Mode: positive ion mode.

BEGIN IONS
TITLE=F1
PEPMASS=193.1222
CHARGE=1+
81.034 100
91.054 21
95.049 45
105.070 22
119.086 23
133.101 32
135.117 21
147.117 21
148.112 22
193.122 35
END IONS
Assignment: The ion is C12H17O2+. It comes off at 3.1 min.
Assigned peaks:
  193.122 = precursor
  147.117 = C11H15+ (loss of CH2O2)
  135.117 = C10H15+ (loss of C2H2O2)
  133.101 = C10H13+ (loss of C2H4O2)
  119.086 = C9H11+ (loss of C3H6O2)
  105.070 = C8H9+ (loss of C4H8O2)
  95.049 = C6H7O+ (loss of C6H10O)
  91.054 = C7H7+
  81.034 = C5H5O+

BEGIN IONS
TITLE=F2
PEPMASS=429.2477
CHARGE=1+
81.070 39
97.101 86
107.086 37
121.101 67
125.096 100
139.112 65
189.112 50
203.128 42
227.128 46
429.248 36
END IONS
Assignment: The ion is C22H37O8+. It comes off at 3.1 min.
Assigned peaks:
  429.248 = precursor
  227.128 = C12H19O4+
  203.128 = C10H19O4+
  189.112 = C9H17O4+
  139.112 = C9H15O+
  107.086 = C8H11+
  97.101 = C7H13+
  81.070 = C6H9+

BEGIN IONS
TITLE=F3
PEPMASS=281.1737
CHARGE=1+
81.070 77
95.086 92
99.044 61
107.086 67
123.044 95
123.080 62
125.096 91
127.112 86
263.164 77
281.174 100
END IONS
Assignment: The ion is C16H25O4+. It comes off at 3.1 min.
Assigned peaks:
  281.174 = precursor
  263.164 = C16H23O3+ (loss of H2O)
  127.112 = C8H15O+
  123.044 = C7H7O2+
  107.086 = C8H11+
  99.044 = C5H7O2+
  95.086 = C7H11+
  81.070 = C6H9+

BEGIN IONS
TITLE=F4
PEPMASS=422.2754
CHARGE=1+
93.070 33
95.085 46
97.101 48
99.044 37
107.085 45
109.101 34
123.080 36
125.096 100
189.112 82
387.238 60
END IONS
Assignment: Likely formula C20H36O8 ([M+NH4]+, ion C20H40NO8+). It comes off at 3.1 min.
Assigned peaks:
  387.238 = C20H35O7+ (loss of H2O + NH3)
  189.112 = C9H17O4+
  109.101 = C8H13+
  107.085 = C8H11+
  99.044 = C5H7O2+
  97.101 = C7H13+
  95.085 = C7H11+
  93.070 = C7H9+

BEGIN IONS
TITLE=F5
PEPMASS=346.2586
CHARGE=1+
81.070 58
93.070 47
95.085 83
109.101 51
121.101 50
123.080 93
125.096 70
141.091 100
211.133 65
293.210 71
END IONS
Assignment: Likely formula C18H32O5 ([M+NH4]+, ion C18H36NO5+). It comes off at 3.1 min.
Assigned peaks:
  293.210 = C18H29O3+ (loss of 2 H2O + NH3)
  141.091 = C8H13O2+
  109.101 = C8H13+
  95.085 = C7H11+
  93.070 = C7H9+
  81.070 = C6H9+

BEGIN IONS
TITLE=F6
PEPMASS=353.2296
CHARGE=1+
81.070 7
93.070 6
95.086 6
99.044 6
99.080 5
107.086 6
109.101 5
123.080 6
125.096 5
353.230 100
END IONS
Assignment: The ion is C20H33O5+. It comes off at 3.2 min.
Assigned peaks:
  353.230 = precursor
  109.101 = C8H13+
  107.086 = C8H11+
  99.080 = C6H11O+
  99.044 = C5H7O2+
  95.086 = C7H11+
  93.070 = C7H9+
  81.070 = C6H9+

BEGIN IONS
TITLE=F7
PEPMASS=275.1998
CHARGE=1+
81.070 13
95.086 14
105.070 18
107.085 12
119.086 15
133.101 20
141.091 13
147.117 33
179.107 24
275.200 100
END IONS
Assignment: The ion is C18H27O2+. Class: Fatty Acyls. It comes off at 3.2 min.
Assigned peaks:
  275.200 = precursor
  179.107 = C11H15O2+ (loss of C7H12)
  147.117 = C11H15+
  141.091 = C8H13O2+
  133.101 = C10H13+
  119.086 = C9H11+
  107.085 = C8H11+
  105.070 = C8H9+
  95.086 = C7H11+
  81.070 = C6H9+

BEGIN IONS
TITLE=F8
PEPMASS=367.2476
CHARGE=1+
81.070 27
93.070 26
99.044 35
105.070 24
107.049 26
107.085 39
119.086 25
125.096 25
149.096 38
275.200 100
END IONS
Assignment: The ion is C21H35O5+. It comes off at 3.2 min.
Assigned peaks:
  275.200 = C18H27O2+ (loss of C3H8O3)
  149.096 = C10H13O+
  119.086 = C9H11+
  107.085 = C8H11+
  107.049 = C7H7O+
  105.070 = C8H9+
  99.044 = C5H7O2+
  93.070 = C7H9+
  81.070 = C6H9+

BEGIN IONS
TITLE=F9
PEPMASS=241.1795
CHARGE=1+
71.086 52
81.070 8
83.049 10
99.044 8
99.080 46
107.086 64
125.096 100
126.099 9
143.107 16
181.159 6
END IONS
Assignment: Likely formula C14H24O3 ([M+H]+, ion C14H25O3+). It comes off at 3.2 min.
Assigned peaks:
  181.159 = C12H21O+ (loss of C2H4O2)
  143.107 = C8H15O2+ (loss of C6H10O)
  107.086 = C8H11+
  99.080 = C6H11O+
  99.044 = C5H7O2+
  83.049 = C5H7O+
  81.070 = C6H9+
  71.086 = C5H11+

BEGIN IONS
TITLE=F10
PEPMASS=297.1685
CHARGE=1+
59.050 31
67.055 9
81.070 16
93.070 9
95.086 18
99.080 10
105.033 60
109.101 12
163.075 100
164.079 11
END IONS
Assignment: Likely formula C16H24O5 ([M+H]+, ion C16H25O5+). Class: Benzene and substituted derivatives. It comes off at 3.2 min.
Assigned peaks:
  163.075 = C10H11O2+
  109.101 = C8H13+
  105.033 = C7H5O+
  99.080 = C6H11O+
  95.086 = C7H11+
  93.070 = C7H9+
  81.070 = C6H9+
  67.055 = C5H7+
  59.050 = C3H7O+
Structure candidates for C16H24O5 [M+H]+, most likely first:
  CC(CO)OCC(C)OCC(C)OC(=O)c1ccccc1, p=0.19
  2-[2-(2-hydroxypropoxy)propoxy]propyl benzoate, CC(O)COC(C)COC(C)COC(=O)c1ccccc1, p=0.05
  none of these, p=0.76

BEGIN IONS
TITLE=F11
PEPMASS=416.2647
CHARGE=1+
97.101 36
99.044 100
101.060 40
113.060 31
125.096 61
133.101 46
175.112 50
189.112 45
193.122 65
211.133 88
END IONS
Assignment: Likely formula C21H34O7 ([M+NH4]+, ion C21H38NO7+). It comes off at 3.2 min.
Assigned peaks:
  211.133 = C12H19O3+
  193.122 = C12H17O2+
  189.112 = C9H17O4+
  175.112 = C12H15O+
  133.101 = C10H13+
  113.060 = C6H9O2+
  101.060 = C5H9O2+
  99.044 = C5H7O2+
  97.101 = C7H13+

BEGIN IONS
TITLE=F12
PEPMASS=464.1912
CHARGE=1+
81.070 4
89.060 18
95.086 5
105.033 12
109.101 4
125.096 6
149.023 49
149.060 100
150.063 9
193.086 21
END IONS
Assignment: Likely formula C23H26O9 ([M+NH4]+, ion C23H30NO9+). It comes off at 3.2 min.
Assigned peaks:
  193.086 = C11H13O3+
  149.060 = C9H9O2+
  149.023 = C8H5O3+
  109.101 = C8H13+
  105.033 = C7H5O+
  95.086 = C7H11+
  89.060 = C4H9O2+
Structure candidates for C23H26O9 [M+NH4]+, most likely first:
  O=C(OCCOCCOC(=O)c1ccccc1C(=O)OCCOCCO)c1ccccc1 (in silico), p=0.23
  none of these, p=0.77

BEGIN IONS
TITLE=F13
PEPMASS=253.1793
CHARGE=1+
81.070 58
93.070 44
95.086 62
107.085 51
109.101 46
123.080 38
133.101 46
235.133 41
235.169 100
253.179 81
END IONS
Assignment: The ion is C15H25O3+. It comes off at 3.3 min.
Assigned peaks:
  253.179 = precursor
  235.169 = C15H23O2+ (loss of H2O)
  133.101 = C10H13+
  109.101 = C8H13+
  107.085 = C8H11+
  95.086 = C7H11+
  93.070 = C7H9+
  81.070 = C6H9+

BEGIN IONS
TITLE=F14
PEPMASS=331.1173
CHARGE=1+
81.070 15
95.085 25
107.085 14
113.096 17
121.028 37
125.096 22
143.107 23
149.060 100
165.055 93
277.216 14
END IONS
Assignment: Likely formula C18H18O6 ([M+H]+, ion C18H19O6+). It comes off at 3.3 min.
Assigned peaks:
  165.055 = C9H9O3+
  149.060 = C9H9O2+
  121.028 = C7H5O2+
  113.096 = C7H13O+
  107.085 = C8H11+
  95.085 = C7H11+
  81.070 = C6H9+
Structure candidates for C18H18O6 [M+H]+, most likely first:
  O=C(OCCOCCOC(=O)c1ccc(O)cc1)c1ccccc1 (in silico), p=0.15
  O=C(OCCOCCOC(=O)c1ccccc1O)c1ccccc1 (in silico), p=0.03
  none of these, p=0.82

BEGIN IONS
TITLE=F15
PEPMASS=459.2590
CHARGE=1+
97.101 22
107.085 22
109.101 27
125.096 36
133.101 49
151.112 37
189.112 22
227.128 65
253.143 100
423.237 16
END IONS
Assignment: The ion is C23H39O9+. It comes off at 3.3 min.
Assigned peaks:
  423.237 = C23H35O7+ (loss of 2 H2O)
  253.143 = C14H21O4+
  227.128 = C12H19O4+
  189.112 = C9H17O4+
  151.112 = C10H15O+
  133.101 = C10H13+
  109.101 = C8H13+
  107.085 = C8H11+
  97.101 = C7H13+

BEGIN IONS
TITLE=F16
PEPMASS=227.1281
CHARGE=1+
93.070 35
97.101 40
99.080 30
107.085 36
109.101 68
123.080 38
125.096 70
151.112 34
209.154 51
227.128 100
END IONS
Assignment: The ion is C12H19O4+. May be an in-source fragment. It comes off at 3.3 min.
Assigned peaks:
  227.128 = precursor
  151.112 = C10H15O+ (loss of C2H4O3)
  109.101 = C8H13+
  107.085 = C8H11+
  99.080 = C6H11O+
  97.101 = C7H13+
  93.070 = C7H9+

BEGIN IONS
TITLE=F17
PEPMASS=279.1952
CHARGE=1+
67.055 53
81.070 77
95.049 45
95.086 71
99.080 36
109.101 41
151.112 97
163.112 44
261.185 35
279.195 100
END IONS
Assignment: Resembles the [M+H]+ spectrum of FA 18:3;O (m/z 295.2268); the precursor differs by -CH4. That gives C17H26O3 ([M+H]+). The link is tentative. It comes off at 3.3 min.
Assigned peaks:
  279.195 = precursor
  261.185 = C17H25O2+ (loss of H2O)
  163.112 = C11H15O+
  151.112 = C10H15O+
  109.101 = C8H13+
  99.080 = C6H11O+
  95.086 = C7H11+
  95.049 = C6H7O+
  81.070 = C6H9+
  67.055 = C5H7+

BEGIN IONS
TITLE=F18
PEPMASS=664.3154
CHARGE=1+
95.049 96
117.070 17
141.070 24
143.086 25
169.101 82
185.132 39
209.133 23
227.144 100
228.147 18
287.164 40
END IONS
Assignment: Likely formula C30H46O15 ([M+NH4]+, ion C30H50NO15+). It comes off at 3.3 min.
Assigned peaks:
  287.164 = C18H23O3+
  227.144 = C16H19O+
  209.133 = C16H17+
  185.132 = C14H17+
  169.101 = C13H13+
  143.086 = C11H11+
  141.070 = C11H9+
  117.070 = C9H9+
  95.049 = C6H7O+

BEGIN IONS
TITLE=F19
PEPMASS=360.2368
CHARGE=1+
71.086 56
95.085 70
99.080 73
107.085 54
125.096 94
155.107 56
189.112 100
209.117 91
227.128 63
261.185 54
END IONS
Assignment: The ion is C18H34NO6+. It comes off at 3.3 min.
Assigned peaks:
  261.185 = C17H25O2+ (loss of CH9NO4)
  227.128 = C12H19O4+
  189.112 = C9H17O4+
  155.107 = C9H15O2+
  107.085 = C8H11+
  99.080 = C6H11O+
  95.085 = C7H11+
  71.086 = C5H11+

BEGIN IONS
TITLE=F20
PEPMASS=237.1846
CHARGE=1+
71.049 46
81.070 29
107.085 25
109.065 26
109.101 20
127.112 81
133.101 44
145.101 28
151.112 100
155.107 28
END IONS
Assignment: The ion is C15H25O2+. It comes off at 3.3 min.
Assigned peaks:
  155.107 = C9H15O2+ (loss of C6H10)
  151.112 = C10H15O+ (loss of C5H10O)
  133.101 = C10H13+
  127.112 = C8H15O+
  109.101 = C8H13+
  109.065 = C7H9O+
  107.085 = C8H11+
  81.070 = C6H9+
  71.049 = C4H7O+

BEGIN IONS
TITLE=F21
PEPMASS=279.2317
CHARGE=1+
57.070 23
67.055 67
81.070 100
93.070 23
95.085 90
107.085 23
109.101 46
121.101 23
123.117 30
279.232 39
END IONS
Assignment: The ion is C18H31O2+. It comes off at 3.4 min.
Assigned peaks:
  279.232 = precursor
  123.117 = C9H15+
  109.101 = C8H13+
  107.085 = C8H11+
  95.085 = C7H11+
  93.070 = C7H9+
  81.070 = C6H9+
  67.055 = C5H7+
  57.070 = C4H9+

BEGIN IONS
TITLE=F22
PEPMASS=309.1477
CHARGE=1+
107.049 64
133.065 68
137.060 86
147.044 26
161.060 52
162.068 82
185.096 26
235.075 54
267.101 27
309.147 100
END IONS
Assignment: The ion is C20H21O3+. It comes off at 3.4 min.
Assigned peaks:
  309.147 = precursor
  267.101 = C17H15O3+ (loss of C3H6)
  235.075 = C16H11O2+ (loss of C4H10O)
  185.096 = C13H13O+
  162.068 = C10H10O2+•
  161.060 = C10H9O2+
  147.044 = C9H7O2+
  137.060 = C8H9O2+
  133.065 = C9H9O+
  107.049 = C7H7O+

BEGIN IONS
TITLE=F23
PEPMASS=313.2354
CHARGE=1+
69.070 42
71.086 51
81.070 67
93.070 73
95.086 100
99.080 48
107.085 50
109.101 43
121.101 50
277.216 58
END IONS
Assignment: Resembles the [M+H]+ spectrum of FA 18:3;O (m/z 295.2268); the precursor differs by +H2O. Ion formula C18H33O4+. The link is tentative. It comes off at 3.4 min.
Assigned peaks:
  277.216 = C18H29O2+ (loss of 2 H2O)
  109.101 = C8H13+
  107.085 = C8H11+
  99.080 = C6H11O+
  95.086 = C7H11+
  93.070 = C7H9+
  81.070 = C6H9+
  71.086 = C5H11+
  69.070 = C5H9+

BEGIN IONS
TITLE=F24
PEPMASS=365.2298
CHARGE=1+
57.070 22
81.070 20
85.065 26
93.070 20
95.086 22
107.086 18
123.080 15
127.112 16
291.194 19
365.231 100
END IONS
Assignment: The ion is C21H33O5+. It comes off at 3.4 min.
Assigned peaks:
  365.231 = precursor
  291.194 = C18H27O3+ (loss of C3H6O2)
  127.112 = C8H15O+
  107.086 = C8H11+
  95.086 = C7H11+
  93.070 = C7H9+
  85.065 = C5H9O+
  81.070 = C6H9+
  57.070 = C4H9+

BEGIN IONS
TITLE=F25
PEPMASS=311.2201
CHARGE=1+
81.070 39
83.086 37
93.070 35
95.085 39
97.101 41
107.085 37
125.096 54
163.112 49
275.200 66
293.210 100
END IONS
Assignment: The ion is C18H31O4+. It comes off at 3.4 min.
Assigned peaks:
  293.210 = C18H29O3+ (loss of H2O)
  275.200 = C18H27O2+ (loss of 2 H2O)
  163.112 = C11H15O+
  107.085 = C8H11+
  97.101 = C7H13+
  95.085 = C7H11+
  93.070 = C7H9+
  83.086 = C6H11+
  81.070 = C6H9+

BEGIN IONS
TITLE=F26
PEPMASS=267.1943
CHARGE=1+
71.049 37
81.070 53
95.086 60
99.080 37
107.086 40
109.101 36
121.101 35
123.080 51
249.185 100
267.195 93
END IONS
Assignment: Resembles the [M+H-H2O]+ spectrum of FA 18:3;O2 (m/z 293.2111); the precursor differs by -C2H2. That gives C16H27O3+. The formula is firmer than the structure. It comes off at 3.4 min.
Assigned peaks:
  267.195 = precursor
  249.185 = C16H25O2+ (loss of H2O)
  109.101 = C8H13+
  107.086 = C8H11+
  99.080 = C6H11O+
  95.086 = C7H11+
  81.070 = C6H9+
  71.049 = C4H7O+

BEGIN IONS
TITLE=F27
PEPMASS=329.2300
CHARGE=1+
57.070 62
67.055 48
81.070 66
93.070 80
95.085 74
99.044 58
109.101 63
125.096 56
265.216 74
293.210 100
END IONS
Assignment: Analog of Nephromopsic acid (CCCCCCCCCCCCCC1OC(=O)C(C)C1C(=O)O); mass difference +1.9793, +O -CH2. So [M+H]+ of C18H32O5. The formula is firmer than the structure. It comes off at 3.4 min.
Assigned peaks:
  293.210 = C18H29O3+ (loss of 2 H2O)
  265.216 = C17H29O2+ (loss of CH2O2 + H2O)
  109.101 = C8H13+
  99.044 = C5H7O2+
  95.085 = C7H11+
  93.070 = C7H9+
  81.070 = C6H9+
  67.055 = C5H7+
  57.070 = C4H9+

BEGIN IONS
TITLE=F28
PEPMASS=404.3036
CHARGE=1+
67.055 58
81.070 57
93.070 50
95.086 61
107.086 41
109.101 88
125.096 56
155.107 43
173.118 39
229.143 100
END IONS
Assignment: Likely formula C21H38O6 ([M+NH4]+, ion C21H42NO6+). It comes off at 3.5 min.
Assigned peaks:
  229.143 = C12H21O4+
  173.118 = C9H17O3+
  155.107 = C9H15O2+
  109.101 = C8H13+
  107.086 = C8H11+
  95.086 = C7H11+
  93.070 = C7H9+
  81.070 = C6H9+
  67.055 = C5H7+

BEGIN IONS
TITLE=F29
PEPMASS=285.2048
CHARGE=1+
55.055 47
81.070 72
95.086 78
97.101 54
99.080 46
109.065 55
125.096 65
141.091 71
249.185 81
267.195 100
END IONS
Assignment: The ion is C16H29O4+. It comes off at 3.5 min.
Assigned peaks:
  267.195 = C16H27O3+ (loss of H2O)
  249.185 = C16H25O2+ (loss of 2 H2O)
  141.091 = C8H13O2+
  109.065 = C7H9O+
  99.080 = C6H11O+
  97.101 = C7H13+
  95.086 = C7H11+
  81.070 = C6H9+
  55.055 = C4H7+

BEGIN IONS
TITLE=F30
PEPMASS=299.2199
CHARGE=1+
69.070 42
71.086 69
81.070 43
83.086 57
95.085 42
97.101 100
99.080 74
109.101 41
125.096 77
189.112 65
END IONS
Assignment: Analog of FA 18:2;O; mass difference +1.9793, +O -CH2. Formula C17H30O4, [M+H]+. The link is tentative. It comes off at 3.5 min.
Assigned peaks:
  189.112 = C9H17O4+
  109.101 = C8H13+
  99.080 = C6H11O+
  97.101 = C7H13+
  95.085 = C7H11+
  83.086 = C6H11+
  81.070 = C6H9+
  71.086 = C5H11+
  69.070 = C5H9+

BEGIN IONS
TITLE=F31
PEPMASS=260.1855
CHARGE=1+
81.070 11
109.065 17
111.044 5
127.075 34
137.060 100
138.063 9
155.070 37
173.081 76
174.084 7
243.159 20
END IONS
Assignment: Likely formula C13H22O4 ([M+NH4]+, ion C13H26NO4+). It comes off at 3.5 min.
Assigned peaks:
  243.159 = C13H23O4+ (loss of NH3)
  173.081 = C8H13O4+ (loss of C5H13N)
  137.060 = C8H9O2+
  127.075 = C7H11O2+
  111.044 = C6H7O2+
  109.065 = C7H9O+
  81.070 = C6H9+

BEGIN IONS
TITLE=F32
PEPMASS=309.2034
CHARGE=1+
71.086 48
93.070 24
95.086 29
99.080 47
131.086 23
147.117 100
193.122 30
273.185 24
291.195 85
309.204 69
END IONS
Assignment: The ion is C18H29O4+. It comes off at 3.5 min.
Assigned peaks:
  309.204 = precursor
  291.195 = C18H27O3+ (loss of H2O)
  273.185 = C18H25O2+ (loss of 2 H2O)
  193.122 = C12H17O2+
  147.117 = C11H15+
  131.086 = C10H11+
  99.080 = C6H11O+
  95.086 = C7H11+
  93.070 = C7H9+
  71.086 = C5H11+

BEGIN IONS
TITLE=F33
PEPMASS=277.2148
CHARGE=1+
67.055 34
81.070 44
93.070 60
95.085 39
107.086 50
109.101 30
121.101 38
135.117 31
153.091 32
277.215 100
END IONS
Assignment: The ion is C18H29O2+. It comes off at 3.5 min.
Assigned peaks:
  277.215 = precursor
  153.091 = C9H13O2+
  135.117 = C10H15+
  109.101 = C8H13+
  107.086 = C8H11+
  95.085 = C7H11+
  93.070 = C7H9+
  81.070 = C6H9+
  67.055 = C5H7+

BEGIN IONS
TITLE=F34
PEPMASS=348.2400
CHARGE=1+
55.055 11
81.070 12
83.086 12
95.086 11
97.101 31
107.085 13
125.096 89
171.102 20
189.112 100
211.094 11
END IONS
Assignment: Likely formula C17H30O6 ([M+NH4]+, ion C17H34NO6+). It comes off at 3.5 min.
Assigned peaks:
  189.112 = C9H17O4+
  171.102 = C9H15O3+
  107.085 = C8H11+
  97.101 = C7H13+
  95.086 = C7H11+
  83.086 = C6H11+
  81.070 = C6H9+
  55.055 = C4H7+

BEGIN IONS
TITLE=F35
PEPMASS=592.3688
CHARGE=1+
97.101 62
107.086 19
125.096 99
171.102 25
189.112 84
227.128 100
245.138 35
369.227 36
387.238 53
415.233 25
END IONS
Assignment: Likely formula C29H50O11 ([M+NH4]+, ion C29H54NO11+). It comes off at 3.6 min.
Assigned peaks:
  415.233 = C21H35O8+
  387.238 = C20H35O7+
  369.227 = C20H33O6+
  245.138 = C12H21O5+
  227.128 = C12H19O4+
  189.112 = C9H17O4+
  171.102 = C9H15O3+
  107.086 = C8H11+
  97.101 = C7H13+

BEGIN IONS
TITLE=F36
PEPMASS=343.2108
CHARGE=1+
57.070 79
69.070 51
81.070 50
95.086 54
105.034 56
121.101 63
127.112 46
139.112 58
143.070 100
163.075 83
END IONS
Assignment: The ion is C18H31O6+. It comes off at 3.6 min.
Assigned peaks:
  163.075 = C10H11O2+
  143.070 = C7H11O3+
  139.112 = C9H15O+
  127.112 = C8H15O+
  105.034 = C7H5O+
  95.086 = C7H11+
  81.070 = C6H9+
  69.070 = C5H9+
  57.070 = C4H9+

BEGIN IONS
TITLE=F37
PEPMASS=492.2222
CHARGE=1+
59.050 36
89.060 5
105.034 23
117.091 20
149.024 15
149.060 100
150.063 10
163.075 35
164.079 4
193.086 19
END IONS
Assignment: Likely formula C25H30O9 ([M+NH4]+, ion C25H34NO9+). It comes off at 3.6 min.
Assigned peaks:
  193.086 = C11H13O3+
  163.075 = C10H11O2+
  149.060 = C9H9O2+
  149.024 = C8H5O3+
  117.091 = C6H13O2+
  105.034 = C7H5O+
  89.060 = C4H9O2+
  59.050 = C3H7O+

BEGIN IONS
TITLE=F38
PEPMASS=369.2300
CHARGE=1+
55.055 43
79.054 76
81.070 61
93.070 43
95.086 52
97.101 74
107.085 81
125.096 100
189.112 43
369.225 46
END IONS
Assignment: The ion is C20H33O6+. This ion alone may not settle the call. It comes off at 3.6 min.
Assigned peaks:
  369.225 = precursor
  189.112 = C9H17O4+
  107.085 = C8H11+
  97.101 = C7H13+
  95.086 = C7H11+
  93.070 = C7H9+
  81.070 = C6H9+
  79.054 = C6H7+
  55.055 = C4H7+

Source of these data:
Species: Homo sapiens
Instrument: Q Exactive
Sample metadata: material: oral cavity swab; method: C18 reverse phase, positive ESI, Q Exactive; time: day 4; extract: ethanol-water (9:1)
Keywords: SEED, untargeted metabolomics, fecal
